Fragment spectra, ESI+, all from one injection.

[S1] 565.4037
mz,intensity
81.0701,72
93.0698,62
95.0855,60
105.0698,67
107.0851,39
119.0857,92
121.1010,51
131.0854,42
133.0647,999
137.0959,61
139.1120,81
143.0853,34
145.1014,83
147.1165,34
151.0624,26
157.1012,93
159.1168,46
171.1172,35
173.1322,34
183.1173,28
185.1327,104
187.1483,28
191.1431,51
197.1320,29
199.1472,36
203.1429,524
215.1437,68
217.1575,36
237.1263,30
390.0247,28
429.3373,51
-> Putatively Canthaxanthin (Euglenanone) (C40H52O2, [M+H]+): CC(C=CC=C(C)C=CC1=C(C)C(=O)CCC1(C)C)=CC=CC=C(C)C=CC=C(C)C=CC1=C(C)C(=O)CCC1(C)C. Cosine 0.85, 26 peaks. RT 10.1 min.
Fragment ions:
  81.0701: C6H9+
  93.0698: C7H9+
  95.0855: C7H11+
  105.0698: C8H9+
  107.0851: C8H11+
  119.0857: C9H11+
  121.1010: C9H13+
  131.0854: C10H11+
  133.0647: C9H9O+
  137.0959: C9H13O+
  139.1120: C9H15O+
  143.0853: C11H11+
  145.1014: C11H13+
  147.1165: C11H15+
  157.1012: C12H13+
  159.1168: C12H15+
  171.1172: C13H15+
  173.1322: C13H17+
  183.1173: C14H15+
  185.1327: C14H17+
  187.1483: C14H19+
  191.1431: C13H19O+
  197.1320: C15H17+
  203.1429: C14H19O+
  215.1437: C15H19O+

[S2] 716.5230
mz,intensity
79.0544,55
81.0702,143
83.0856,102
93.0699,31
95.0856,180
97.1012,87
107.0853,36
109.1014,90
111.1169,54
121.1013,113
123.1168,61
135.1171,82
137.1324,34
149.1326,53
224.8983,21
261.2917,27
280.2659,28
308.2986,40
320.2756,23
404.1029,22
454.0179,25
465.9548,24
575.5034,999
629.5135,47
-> [M+H]+ of PE 34:2, C39H74NO8P (rule-based lipid annotation). RT 9.5 min.
Fragment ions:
  79.0544: C6H7+
  81.0702: C6H9+
  83.0856: C6H11+
  95.0856: C7H11+
  97.1012: C7H13+
  109.1014: C8H13+
  111.1169: C8H15+
  121.1013: C9H13+
  123.1168: C9H15+
  135.1171: C10H15+
  149.1326: C11H17+
  575.5034: C37H67O4+ loss of C2H8NO4P

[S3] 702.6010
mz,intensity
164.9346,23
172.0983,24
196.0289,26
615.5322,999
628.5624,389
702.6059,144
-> No annotation. RT 11.3 min.

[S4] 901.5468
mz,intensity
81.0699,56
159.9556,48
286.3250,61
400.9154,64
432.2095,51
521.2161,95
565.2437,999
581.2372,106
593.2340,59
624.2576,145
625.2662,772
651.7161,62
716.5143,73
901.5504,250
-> No confident match or formula. RT 11.0 min.

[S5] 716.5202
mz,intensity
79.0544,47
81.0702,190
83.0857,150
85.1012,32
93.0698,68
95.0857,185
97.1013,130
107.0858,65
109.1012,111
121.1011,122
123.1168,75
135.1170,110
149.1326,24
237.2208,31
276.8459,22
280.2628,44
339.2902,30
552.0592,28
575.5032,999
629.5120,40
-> phosphatidylethanolamine; PE 34:2; C39H74NO8P; [M+H]+. RT 9.4 min.
Fragment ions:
  79.0544: C6H7+
  81.0702: C6H9+
  83.0857: C6H11+
  93.0698: C7H9+
  95.0857: C7H11+
  97.1013: C7H13+
  107.0858: C8H11+
  109.1012: C8H13+
  121.1011: C9H13+
  123.1168: C9H15+
  135.1170: C10H15+
  280.2628: C18H34NO+
  575.5032: C37H67O4+ loss of C2H8NO4P

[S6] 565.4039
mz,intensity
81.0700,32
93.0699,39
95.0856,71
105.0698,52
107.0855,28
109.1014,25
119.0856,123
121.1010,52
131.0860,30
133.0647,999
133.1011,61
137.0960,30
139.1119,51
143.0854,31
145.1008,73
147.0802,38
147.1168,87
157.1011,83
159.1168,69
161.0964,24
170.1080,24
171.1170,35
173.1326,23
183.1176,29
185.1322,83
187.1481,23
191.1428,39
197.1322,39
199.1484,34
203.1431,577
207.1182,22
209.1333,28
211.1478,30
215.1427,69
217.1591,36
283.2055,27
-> Neutral formula C40H52O2 ([M+H]+); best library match Canthaxanthin (Euglenanone), SMILES CC(C=CC=C(C)C=CC1=C(C)C(=O)CCC1(C)C)=CC=CC=C(C)C=CC=C(C)C=CC1=C(C)C(=O)CCC1(C)C. RT 10.1 min.
Fragment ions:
  81.0700: C6H9+
  93.0699: C7H9+
  95.0856: C7H11+
  105.0698: C8H9+
  107.0855: C8H11+
  109.1014: C8H13+
  119.0856: C9H11+
  121.1010: C9H13+
  131.0860: C10H11+
  133.0647: C9H9O+
  133.1011: C10H13+
  137.0960: C9H13O+
  139.1119: C9H15O+
  143.0854: C11H11+
  145.1008: C11H13+
  147.0802: C10H11O+
  147.1168: C11H15+
  157.1011: C12H13+
  159.1168: C12H15+
  161.0964: C11H13O+
  171.1170: C13H15+
  173.1326: C13H17+
  183.1176: C14H15+
  185.1322: C14H17+
  187.1481: C14H19+
  191.1428: C13H19O+
  197.1322: C15H17+
  199.1484: C15H19+
  203.1431: C14H19O+
  209.1333: C16H17+
  211.1478: C16H19+
  215.1427: C15H19O+

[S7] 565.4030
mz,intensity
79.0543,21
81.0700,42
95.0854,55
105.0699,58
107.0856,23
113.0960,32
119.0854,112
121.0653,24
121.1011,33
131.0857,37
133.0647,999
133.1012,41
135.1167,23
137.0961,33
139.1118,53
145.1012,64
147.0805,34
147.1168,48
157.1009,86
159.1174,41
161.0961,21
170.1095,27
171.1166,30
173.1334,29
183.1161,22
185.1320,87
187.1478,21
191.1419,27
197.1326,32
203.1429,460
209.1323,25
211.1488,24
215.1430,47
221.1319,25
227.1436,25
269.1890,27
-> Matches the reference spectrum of Canthaxanthin (Euglenanone). Formula C40H52O2, ion [M+H]+, structure CC(C=CC=C(C)C=CC1=C(C)C(=O)CCC1(C)C)=CC=CC=C(C)C=CC=C(C)C=CC1=C(C)C(=O)CCC1(C)C. Belongs to Lipids and lipid-like molecules / Prenol lipids. RT 9.9 min.
Fragment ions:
  81.0700: C6H9+
  95.0854: C7H11+
  105.0699: C8H9+
  107.0856: C8H11+
  113.0960: C7H13O+
  119.0854: C9H11+
  121.0653: C8H9O+
  121.1011: C9H13+
  131.0857: C10H11+
  133.0647: C9H9O+
  133.1012: C10H13+
  137.0961: C9H13O+
  139.1118: C9H15O+
  145.1012: C11H13+
  147.0805: C10H11O+
  147.1168: C11H15+
  157.1009: C12H13+
  159.1174: C12H15+
  161.0961: C11H13O+
  171.1166: C13H15+
  173.1334: C13H17+
  183.1161: C14H15+
  185.1320: C14H17+
  187.1478: C14H19+
  197.1326: C15H17+
  203.1429: C14H19O+
  209.1323: C16H17+
  211.1488: C16H19+
  215.1430: C15H19O+
  221.1319: C17H17+

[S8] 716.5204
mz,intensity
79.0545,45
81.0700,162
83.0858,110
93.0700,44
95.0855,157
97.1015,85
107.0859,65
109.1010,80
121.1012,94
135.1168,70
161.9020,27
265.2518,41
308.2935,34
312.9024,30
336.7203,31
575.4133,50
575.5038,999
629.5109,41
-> PE 34:2, C39H74NO8P, [M+H]+; phosphatidylethanolamine by its class-specific fragments. RT 9.5 min.
Fragment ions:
  79.0545: C6H7+
  81.0700: C6H9+
  83.0858: C6H11+
  93.0700: C7H9+
  95.0855: C7H11+
  97.1015: C7H13+
  107.0859: C8H11+
  109.1010: C8H13+
  121.1012: C9H13+
  135.1168: C10H15+
  265.2518: C18H33O+
  575.5038: C37H67O4+ loss of C2H8NO4P

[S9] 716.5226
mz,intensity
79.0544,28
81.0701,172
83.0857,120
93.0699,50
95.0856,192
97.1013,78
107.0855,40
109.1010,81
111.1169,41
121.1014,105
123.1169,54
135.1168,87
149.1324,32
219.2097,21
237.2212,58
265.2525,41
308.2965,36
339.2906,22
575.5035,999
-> Level 3: PE 34:2 | C39H74NO8P | [M+H]+. RT 9.3 min.
Fragment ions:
  81.0701: C6H9+
  83.0857: C6H11+
  93.0699: C7H9+
  95.0856: C7H11+
  97.1013: C7H13+
  109.1010: C8H13+
  111.1169: C8H15+
  121.1014: C9H13+
  123.1169: C9H15+
  135.1168: C10H15+
  237.2212: C16H29O+
  265.2525: C18H33O+
  575.5035: C37H67O4+ loss of C2H8NO4P

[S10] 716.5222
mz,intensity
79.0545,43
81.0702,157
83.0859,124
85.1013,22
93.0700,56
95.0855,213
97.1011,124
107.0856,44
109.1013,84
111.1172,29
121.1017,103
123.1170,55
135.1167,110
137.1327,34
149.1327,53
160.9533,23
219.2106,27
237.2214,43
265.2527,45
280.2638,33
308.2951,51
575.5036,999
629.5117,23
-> Fragments are those of a phosphatidylethanolamine. Mass fits PE 34:2, C39H74NO8P, as [M+H]+. RT 9.4 min.
Fragment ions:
  79.0545: C6H7+
  81.0702: C6H9+
  83.0859: C6H11+
  93.0700: C7H9+
  95.0855: C7H11+
  97.1011: C7H13+
  107.0856: C8H11+
  109.1013: C8H13+
  121.1017: C9H13+
  123.1170: C9H15+
  135.1167: C10H15+
  149.1327: C11H17+
  237.2214: C16H29O+
  265.2527: C18H33O+
  308.2951: C20H38NO+
  575.5036: C37H67O4+ loss of C2H8NO4P

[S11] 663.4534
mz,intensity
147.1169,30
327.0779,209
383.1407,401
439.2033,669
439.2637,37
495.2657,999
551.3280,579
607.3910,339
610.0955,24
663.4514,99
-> [M+H]+ of Tris(2,4-di-tert-butylphenyl)phosphate (C42H63O4P); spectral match. CC(C)(C)c1ccc(OP(=O)(Oc2ccc(C(C)(C)C)cc2C(C)(C)C)Oc2ccc(C(C)(C)C)cc2C(C)(C)C)c(C(C)(C)C)c1. Compound class: Organic acids and derivatives > Organic phosphoric acids and derivatives. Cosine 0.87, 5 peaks. RT 11.8 min.
Fragment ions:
  383.1407: C22H24O4P+
  439.2033: C26H32O4P+
  495.2657: C30H40O4P+ loss of C12H24
  551.3280: C34H48O4P+ loss of C8H16
  607.3910: C38H56O4P+ loss of C4H8
  663.4514: C42H64O4P+ (precursor)

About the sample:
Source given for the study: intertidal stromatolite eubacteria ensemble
Mass spectrometer: Q Exactive
Preparation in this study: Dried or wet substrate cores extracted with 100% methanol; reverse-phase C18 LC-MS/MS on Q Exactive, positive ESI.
Run details: time: day 1; setting: Lower of pool; method: C18 reverse phase, positive ESI, Q Exactive; core depth: bottom; extract: methanol (100%); material: stromatolite substrate core
Data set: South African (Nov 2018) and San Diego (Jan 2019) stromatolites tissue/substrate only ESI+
